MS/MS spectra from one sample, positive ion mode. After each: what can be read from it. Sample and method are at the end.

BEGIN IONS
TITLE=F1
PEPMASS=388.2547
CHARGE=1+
87.0442 4 C4H7O2+
89.0598 100 C4H9O2+ (*CCOCCO)
107.0703 3
131.0706 2
133.0861 69 C6H13O3+ (*CCOCCOCCO)
177.1124 20 C8H17O4+ (*CCOCCOCCOCCO)
221.1388 2
239.1493 2
283.1749 3
327.2010 3
371.2282 23 C16H35O9+
END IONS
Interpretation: Best structure, with high confidence: Octaethylene glycol, OCCOCCOCCOCCOCCOCCOCCOCCO (C16H34O9, [M+NH4]+). Likely class: Organooxygen compounds. Retention 3.5 min.
Possible structures for C16H34O9 [M+NH4]+ (probability): Octaethylene glycol, OCCOCCOCCOCCOCCOCCOCCOCCO (0.91); none of these (0.09)

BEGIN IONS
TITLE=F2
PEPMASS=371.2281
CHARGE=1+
87.0442 4
89.0599 100 C4H9O2+ (*CCOCCO)
95.0492 1
107.0702 2
131.0709 2
133.0861 57 C6H13O3+ (*CCOCCOCCO)
177.1124 13 C8H17O4+ (*CCOCCOCCOCCO)
221.1385 1
247.0974 1
283.1760 1
327.2015 1
371.2316 4 C16H35O9+ precursor
END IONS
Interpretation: Best structure, with high confidence: Octaethylene glycol, OCCOCCOCCOCCOCCOCCOCCOCCO (C16H34O9, [M+H]+). Likely class: Organooxygen compounds. Retention 3.5 min.
Possible structures for C16H34O9 [M+H]+ (probability): Octaethylene glycol, OCCOCCOCCOCCOCCOCCOCCOCCO (0.92); none of these (0.08)

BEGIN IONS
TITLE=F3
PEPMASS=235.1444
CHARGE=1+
111.0442 2
112.0837 2
126.1000 2
146.0841 3
154.0948 3
172.1056 4
175.1237 5 C11H15N2+
188.0952 3
189.0912 2
200.1002 3
203.1182 100 C12H15N2O+
217.1355 6
226.0968 2
235.1449 37 C13H19N2O2+ precursor
END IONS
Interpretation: Ion formula probably C13H19N2O2+. Retention 3.5 min.

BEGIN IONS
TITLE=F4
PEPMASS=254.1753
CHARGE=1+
95.0856 1 C7H11+
96.0809 2 C6H10N+
105.0700 2 C8H9+
114.0915 4 C6H12NO+
152.1072 1 C9H14NO+
164.1076 1 C10H14NO+
190.1589 1 C13H20N+
194.0449 2
194.1544 2 C12H20NO+
208.1699 2 C13H22NO+
218.1544 18 C14H20NO+
236.0921 2
236.1648 16 C14H22NO2+
254.1753 100 C14H24NO3+ precursor
END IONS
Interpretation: C14H24NO3+; most likely C14H23NO3 as [M+H]+. No structure assigned. Retention 3.5 min.

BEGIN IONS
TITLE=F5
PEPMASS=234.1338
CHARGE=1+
107.0858 12 C8H11+
111.0443 51 C6H7O2+
111.0807 55 C7H11O+
113.0597 15 C6H9O2+
125.0964 44 C8H13O+
127.0755 12 C7H11O2+
129.0911 13 C7H13O2+
135.0806 14 C9H11O+
143.1068 14 C8H15O2+
153.0913 50 C9H13O2+
171.1019 99 C9H15O3+
181.0863 31 C10H13O3+
199.0968 100 C10H15O4+
217.1077 16 C10H17O5+
END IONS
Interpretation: Composition C10H20NO5+; not identified further. Retention 3.6 min.

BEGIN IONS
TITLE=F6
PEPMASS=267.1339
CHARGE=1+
89.0600 14 C4H9O2+
109.0650 6 C7H9O+
120.0810 79 C8H10N+
133.0861 14 C6H13O3+
133.1013 6 C10H13+
151.0757 6 C9H11O2+
161.0968 6 C11H13O+
163.0757 6 C10H11O2+
180.1022 100 C10H14NO2+
207.1148 26
209.0792 7
217.0137 8
235.0828 7
267.1349 15 C13H19N2O4+ precursor
END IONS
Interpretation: C13H19N2O4+; most likely C13H18N2O4 as [M+H]+. No structure assigned. Likely class: Carboxylic acids and derivatives. Retention 3.6 min.
Possible structures for C13H18N2O4 [M+H]+ (probability): COC(=O)C(Cc1ccccc1)NC(=O)C(N)CO (in silico) (0.19); COC(=O)C(Cc1ccccc1)NC(=O)C(O)CN (0.04); none of these (0.77)

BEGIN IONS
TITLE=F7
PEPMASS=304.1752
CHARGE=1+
101.0599 37 C5H9O2+
103.0392 43 C4H7O3+
109.0650 29 C7H9O+
111.0444 23 C6H7O2+
121.1014 31 C9H13+
127.0755 100 C7H11O2+
139.1120 51 C9H15O+
157.1227 17 C9H17O2+
165.0915 29 C10H13O2+
167.1069 34 C10H15O2+
169.0863 66 C9H13O3+
185.1176 47 C10H17O3+
269.1386 28 C14H21O5+
272.1396 37
END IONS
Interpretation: C14H26NO6+; most likely C14H22O6 as [M+NH4]+. No structure assigned. Retention 3.7 min.

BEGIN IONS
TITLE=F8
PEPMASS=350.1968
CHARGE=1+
79.0544 1 C6H7+
86.0965 1 C5H12N+
91.0545 1
93.0701 1 C7H9+
120.0811 2 C8H10N+
122.0965 1 C8H12N+
124.0759 20 C7H10NO+
131.0858 1 C10H11+
233.1656 1
288.1968 2 C18H26NO2+
290.1422 1
290.1751 15 C17H24NO3+
332.1854 1
350.1970 100 C19H28NO5+ precursor
END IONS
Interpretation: Ion formula probably C19H28NO5+. Retention 3.7 min.

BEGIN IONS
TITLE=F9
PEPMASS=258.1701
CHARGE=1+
85.0286 100 C4H5O2+
97.0650 4
136.0760 2
144.1023 3
162.0909 3
180.1021 3
181.0858 3
197.1143 2
199.0967 13 C10H15O4+
208.0970 6
223.0971 3
226.1079 8
241.1079 3
258.1707 44 C13H24NO4+ precursor
END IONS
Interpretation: CAR 6:1, C13H23NO4, [M+H]+; acylcarnitine by its class-specific fragments. The chain is known only by its carbons and double bonds. Retention 3.7 min.

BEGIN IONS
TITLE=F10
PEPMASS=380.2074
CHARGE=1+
91.0544 1 C7H7+
97.0650 1 C6H9O+
109.0648 1 C7H9O+
115.0754 3 C6H11O2+
120.0811 1 C8H10N+
124.0760 16 C7H10NO+
147.0804 3 C10H11O+
161.0959 3 C11H13O+
169.0863 11 C9H13O3+
221.1186 1
348.1829 5
362.1253 3
362.1970 3 C20H28NO5+
380.2081 100 C20H30NO6+ precursor
END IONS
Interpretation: Composition C20H30NO6+; not identified further. Retention 3.7 min.

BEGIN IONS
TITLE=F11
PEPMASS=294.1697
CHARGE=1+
79.0546 1 C6H7+
91.0543 1 C7H7+
93.0700 10 C7H9+
95.0857 1 C7H11+
108.0809 1
111.0806 2 C7H11O+
121.0649 5 C8H9O+
124.0759 25 C7H10NO+
136.0759 1
139.0756 1 C8H11O2+
202.0865 1
262.1075 5
276.1609 1
294.1700 100 C16H24NO4+ precursor
END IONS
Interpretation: Ion formula probably C16H24NO4+. Retention 3.7 min.

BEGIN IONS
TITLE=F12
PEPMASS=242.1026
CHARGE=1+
122.0604 3
136.0756 5 C8H10NO+
150.0555 6 C8H8NO2+
154.0863 3
164.0706 8 C9H10NO2+
166.0861 3
168.0659 9 C8H10NO3+
178.0496 3
182.0814 21 C9H12NO3+
182.1176 3
192.0658 23 C10H10NO3+
210.0764 100 C10H12NO4+
224.0930 3
242.1030 7 C11H16NO5+ precursor
END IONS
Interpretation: C11H16NO5+; most likely C11H15NO5 as [M+H]+. No structure assigned. Retention 3.8 min.

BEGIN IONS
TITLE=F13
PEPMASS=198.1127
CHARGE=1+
85.0650 100 C5H9O+
108.0888 2
114.0554 3
124.0757 2
134.1049 3
136.1206 3
138.0549 2
138.0916 91 C8H12NO+
144.9654 1
162.1004 2
166.0497 4
166.0867 2
180.1017 71 C10H14NO2+
198.1121 44 C10H16NO3+ precursor
END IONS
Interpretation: Composition C10H16NO3+; not identified further. Retention 3.8 min.

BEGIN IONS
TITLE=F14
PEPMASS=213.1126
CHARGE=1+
93.0700 21 C7H9+
107.0857 51 C8H11+
109.0649 100 C7H9O+
111.0805 5 C7H11O+
125.0963 7 C8H13O+
135.0806 18 C9H11O+
137.0600 8 C8H9O2+
149.0964 21 C10H13O+
153.0553 6 C8H9O3+
153.0912 33 C9H13O2+
167.1071 6 C10H15O2+
177.0913 26 C11H13O2+
195.1022 12 C11H15O3+
213.1112 25 C11H17O4+ precursor
END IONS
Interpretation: C11H17O4+; most likely C11H16O4 as [M+H]+. No structure assigned. Retention 3.8 min.

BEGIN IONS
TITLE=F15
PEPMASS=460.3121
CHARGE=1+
81.0451 6
87.0443 8 C4H7O2+
89.0600 100 C4H9O2+
122.0716 58
123.0431 5
133.0862 91 C6H13O3+
149.0830 5
167.0933 46 C9H13NO2+•
177.1123 26 C8H17O4+
184.0759 4 C12H10NO+
216.1316 5
306.1398 4
415.2549 36 C18H39O10+
460.3154 9 C20H46NO10+ precursor
END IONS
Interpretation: Composition C20H46NO10+; not identified further. Likely class: Organooxygen compounds. Retention 3.8 min.

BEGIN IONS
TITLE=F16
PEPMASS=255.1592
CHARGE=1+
85.0286 38 C4H5O2+
97.0650 52 C6H9O+
101.0598 9 C5H9O2+
109.1014 72 C8H13+
111.0442 10 C6H7O2+
119.0858 9 C9H11+
133.1013 10 C10H13+
135.1170 16 C10H15+
137.0963 14 C9H13O+
153.1277 62 C10H17O+
181.0861 8 C10H13O3+
219.1382 9 C14H19O2+
237.1488 20 C14H21O3+
255.1594 100 C14H23O4+ precursor
END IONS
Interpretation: Composition C14H23O4+; not identified further. Retention 3.8 min.

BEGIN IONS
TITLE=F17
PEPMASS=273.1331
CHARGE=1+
81.0702 10 C6H9+
101.0599 24 C5H9O2+
109.0650 45 C7H9O+
111.0443 25 C6H7O2+
121.1014 24 C9H13+
123.0806 20 C8H11O+
123.1170 8 C9H15+
127.0755 38 C7H11O2+
139.1119 28 C9H15O+
167.1070 17 C10H15O2+
169.0863 100 C9H13O3+
213.1600 9
227.1284 10 C12H19O4+
273.1312 25 C13H21O6+ precursor
END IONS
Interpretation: C13H21O6+; most likely C13H20O6 as [M+H]+. No structure assigned. Retention 3.9 min.

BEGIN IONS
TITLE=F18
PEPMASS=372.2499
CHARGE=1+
100.0758 5 C5H10NO+
100.1122 17 C6H14N+
111.0444 8 C6H7O2+
128.0709 16 C6H10NO2+
182.1543 25 C11H20NO+
209.1655 5 C12H21N2O+
210.1493 100 C12H20NO2+
227.1760 10 C12H23N2O2+
228.1600 21 C12H22NO3+
245.1865 9 C12H25N2O3+
337.2126 39 C18H29N2O4+
354.2395 20 C18H32N3O4+
355.2238 20 C18H31N2O5+
372.2544 14
END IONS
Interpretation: C18H34N3O5+; most likely C18H33N3O5 as [M+H]+. No structure assigned. Likely class: Fatty Acyls. Retention 3.9 min.

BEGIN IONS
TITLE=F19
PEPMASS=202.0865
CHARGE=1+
95.0856 3
96.0891 8
97.0650 5 C6H9O+
98.0683 8
138.0439 4
143.0733 4
144.0449 3
156.1105 11
160.0760 100 C10H10NO+
167.1069 4
170.0602 7 C11H8NO+
184.0762 3
188.0379 9
202.0866 30 C12H12NO2+ precursor
END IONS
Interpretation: Composition C12H12NO2+; not identified further. Retention 3.9 min.

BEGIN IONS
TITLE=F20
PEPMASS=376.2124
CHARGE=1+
85.0650 5 C5H9O+
144.0656 4 C6H10NO3+
173.1293 4
176.0920 6 C7H14NO4+
216.1393 5 C14H18NO+
234.1491 4 C14H20NO2+
247.1565 3 C15H21NO2+•
258.1490 10 C16H20NO2+
275.1516 5 C16H21NO3+•
276.1602 10 C16H22NO3+
316.1915 6 C19H26NO3+
340.1921 3 C21H26NO3+
358.2028 13 C21H28NO4+
376.2131 100 C21H30NO5+ precursor
END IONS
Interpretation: Composition C21H30NO5+; not identified further. Retention 3.9 min.

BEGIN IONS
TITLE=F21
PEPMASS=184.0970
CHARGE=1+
95.0857 2
96.0809 3
101.0599 9 C5H9O2+
110.0602 7 C6H8NO+
121.0650 2
122.0966 2
123.0807 1
124.0759 100 C7H10NO+
138.0915 20 C8H12NO+
149.0598 2
152.0708 7 C8H10NO2+
156.1020 2
166.0865 24 C9H12NO2+
184.0971 50 C9H14NO3+ precursor
END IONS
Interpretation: C9H14NO3+; most likely C9H13NO3 as [M+H]+. No structure assigned. Retention 4.0 min.
Possible structures for C9H13NO3 [M+H]+ (probability): CC1(C)OC(=O)C2C(=O)NCCC21 (0.07); O=C(O)CC12CCCN1C(=O)CC2 (in silico) (0.04); none of these (0.89)

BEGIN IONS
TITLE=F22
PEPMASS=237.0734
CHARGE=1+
103.0754 16 C5H11O2+
107.0853 5 C8H11+
119.0855 4 C9H11+
121.1010 5
135.0804 5 C9H11O+
145.1011 6
149.0965 6
159.0809 7
163.0755 6 C10H11O2+
173.0963 5
177.0912 11
191.1066 8
219.1002 9
237.0733 100 C10H14NaO5+ precursor
END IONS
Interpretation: Composition C10H14NaO5+; not identified further. Another ion of the same compound would help confirm this. Retention 4.0 min.

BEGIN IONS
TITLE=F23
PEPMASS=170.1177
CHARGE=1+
79.0545 43 C6H7+
81.0701 19 C6H9+
83.0857 57 C6H11+
93.0700 20 C7H9+
97.1013 100 C7H13+
107.0856 89 C8H11+
110.0681 33
124.0840 21
124.1122 44 C8H14N+
125.0962 88 C8H13O+
135.0805 37 C9H11O+
142.1228 28 C8H16NO+
153.0911 20 C9H13O2+
170.1177 81 C9H16NO2+ precursor
END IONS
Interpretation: Composition C9H16NO2+; not identified further. Retention 4.0 min.

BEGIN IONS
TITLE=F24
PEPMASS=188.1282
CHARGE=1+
83.0858 11 C6H11+
97.1013 25 C7H13+
107.0857 26 C8H11+
114.0916 16 C6H12NO+
118.0652 12 C8H8N+
124.1122 11 C8H14N+
125.0960 38 C8H13O+
135.0808 27 C9H11O+
142.1228 15 C8H16NO+
146.0604 14
152.1075 14 C9H14NO+
153.0914 26 C9H13O2+
160.0757 43
170.1176 100 C9H16NO2+
END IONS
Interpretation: C9H18NO3+; most likely C9H17NO3 as [M+H]+. No structure assigned. Likely class: Fatty Acyls. Retention 4.0 min.
Possible structures for C9H17NO3 [M+H]+ (probability): 9-amino-9-oxononanoic acid, NC(=O)CCCCCCCC(=O)O (0.52); 8-amino-7-oxononanoic acid, CC(N)C(=O)CCCCCC(=O)O (0.07); 8-amino-2-methyl-8-oxooctanoic acid, CC(CCCCCC(N)=O)C(=O)O (0.05); none of these (0.36)

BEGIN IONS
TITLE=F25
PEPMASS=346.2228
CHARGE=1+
81.0701 2 C6H9+
93.0700 3 C7H9+
95.0856 2 C7H11+
102.0550 46 C4H8NO2+
105.0700 2 C8H9+
107.0856 2 C8H11+
119.0856 2 C9H11+
120.0656 17 C4H10NO3+
131.0855 2
133.1012 2 C10H13+
145.1012 2
147.1169 3 C11H15+
328.2120 11 C17H30NO5+
346.2233 100 C17H32NO6+ precursor
END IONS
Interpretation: C17H32NO6+; most likely C17H31NO6 as [M+H]+. No structure assigned. Retention 4.1 min.

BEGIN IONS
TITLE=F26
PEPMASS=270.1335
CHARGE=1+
97.0286 11 C5H5O2+
101.0599 14 C5H9O2+
111.0445 16 C6H7O2+
118.0865 4 C5H12NO2+
124.0758 28 C7H10NO+
149.0600 4 C9H9O2+
178.0860 24 C10H12NO2+
192.1021 5 C11H14NO2+
202.1445 4
220.0981 10
238.1078 53 C12H16NO4+
238.1803 9
252.1228 100 C13H18NO4+
270.1350 42 C13H20NO5+ precursor
END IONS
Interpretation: C13H20NO5+; most likely C13H19NO5 as [M+H]+. No structure assigned. Retention 4.1 min.

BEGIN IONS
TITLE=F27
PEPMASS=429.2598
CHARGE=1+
119.0857 4 C9H11+
123.0800 6 C8H11O+
124.0759 9 C7H10NO+
147.1168 11 C11H15+
148.0759 8 C9H10NO+
166.0866 20 C9H12NO2+
175.1124 4 C12H15O+
184.0970 5 C9H14NO3+
192.1387 7 C12H18NO+
202.1073 6 C9H16NO4+
375.2278 16 C21H31N2O4+
393.2388 52 C21H33N2O5+
411.2494 100 C21H35N2O6+
429.2596 24 C21H37N2O7+ precursor
END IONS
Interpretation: C21H37N2O7+; most likely C21H36N2O7 as [M+H]+. No structure assigned. Retention 4.1 min.

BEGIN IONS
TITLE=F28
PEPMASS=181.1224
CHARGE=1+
79.0544 3
81.0336 3
81.0700 3
83.0492 34 C5H7O+
95.0491 10 C6H7O+
97.0648 17 C6H9O+
107.0491 4
107.0856 5 C8H11+
121.1012 8 C9H13+
125.0597 96 C7H9O2+
135.1168 4
145.1012 8 C11H13+
163.1118 100 C11H15O+
181.1222 42 C11H17O2+ precursor
END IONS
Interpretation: C11H17O2+; most likely C11H16O2 as [M+H]+. No structure assigned. Retention 4.1 min.
Possible structures for C11H16O2 [M+H]+ (probability): 3-methyl-1-(7-oxabicyclo[2.2.1]heptan-2-yl)but-2-en-1-one, CC(C)=CC(=O)C1CC2CCC1O2 (0.10); 2,2-dimethyl-5,6,7,8-tetrahydro-3H-chromen-4-one, CC1(C)CC(=O)C2=C(CCCC2)O1 (0.06); CC(C)=CC(=O)CC1CCCC1=O (in silico) (0.03); none of these (0.81)

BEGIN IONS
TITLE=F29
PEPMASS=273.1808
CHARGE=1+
96.0808 26 C6H10N+
101.0598 25 C5H9O2+
109.0649 42 C7H9O+
111.0441 33 C6H7O2+
114.0915 43 C6H12NO+
121.1012 22 C9H13+
123.0805 32 C8H11O+
127.0755 27 C7H11O2+
139.1121 23 C9H15O+
167.1068 21 C10H15O2+
169.0861 100 C9H13O3+
206.1180 28 C12H16NO2+
224.1286 44 C12H18NO3+
256.1543 43 C13H22NO4+
END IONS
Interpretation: Ion formula probably C13H25N2O4+. Retention 4.1 min.

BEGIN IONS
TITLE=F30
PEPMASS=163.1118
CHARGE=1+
81.0701 6 C6H9+
93.0700 9 C7H9+
95.0492 22 C6H7O+
105.0700 8 C8H9+
107.0856 13 C8H11+
116.9663 12
117.0547 10
119.0857 6 C9H11+
121.0648 5 C8H9O+
121.1013 16 C9H13+
135.1168 8 C10H15+
139.9822 22
145.1013 21 C11H13+
163.1119 100 C11H15O+ precursor
END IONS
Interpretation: Composition C11H15O+; not identified further. Co-elutes with F28, which gives this ion as a fragment: possibly formed in the source. Retention 4.2 min.

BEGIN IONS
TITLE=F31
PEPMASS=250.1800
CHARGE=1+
134.0965 10 C9H12N+
151.0993 4
158.0966 5
162.0913 3 C10H12NO+
164.1076 4 C10H14NO+
176.1071 3 C11H14NO+
177.1149 4
194.1176 9 C11H16NO2+
200.1436 8 C14H18N+
204.1024 6
214.1551 13
232.1355 6
232.1698 47 C15H22NO+
250.1803 100 C15H24NO2+ precursor
END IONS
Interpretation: C15H24NO2+; most likely C15H23NO2 as [M+H]+. No structure assigned. Retention 4.2 min.

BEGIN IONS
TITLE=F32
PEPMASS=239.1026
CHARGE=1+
121.0759 1
133.0760 3 C8H9N2+
134.0838 1
145.0761 1
147.0554 2 C8H7N2O+
161.0711 26 C9H9N2O+
179.0817 7 C9H11N2O2+
180.0894 5 C9H12N2O2+•
189.0660 5 C10H9N2O2+
193.0973 6 C10H13N2O2+
194.1051 2
207.0767 10 C10H11N2O3+
221.0925 10 C11H13N2O3+
239.1028 100 C11H15N2O4+ precursor
END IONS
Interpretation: C11H15N2O4+; most likely C11H14N2O4 as [M+H]+. No structure assigned. Retention 4.2 min.
Possible structures for C11H14N2O4 [M+H]+ (probability): 3-[5-(3-methoxy-3-oxopropyl)pyrazin-2-yl]propanoic acid, COC(=O)CCc1cnc(CCC(=O)O)cn1 (0.17); none of these (0.83)

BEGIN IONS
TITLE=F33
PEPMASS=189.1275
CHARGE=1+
105.0701 6 C8H9+
119.0857 9 C9H11+
131.0856 3 C10H11+
133.0649 3 C9H9O+
133.1013 3 C10H13+
143.0856 5 C11H11+
145.1014 21 C11H13+
147.0807 5 C10H11O+
147.1170 20 C11H15+
156.0936 30 C12H12+•
159.1170 13 C12H15+
171.1170 67 C13H15+
174.1041 5
189.1276 100 C13H17O+ precursor
END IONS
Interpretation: Composition C13H17O+; not identified further. Retention 4.2 min.

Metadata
Source: Pseudo-nitzschia galaxiae
MS platform: Q-Exactive
Sample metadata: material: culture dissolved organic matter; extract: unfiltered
Project: Pseudonitzschia Metabolomes
Tags: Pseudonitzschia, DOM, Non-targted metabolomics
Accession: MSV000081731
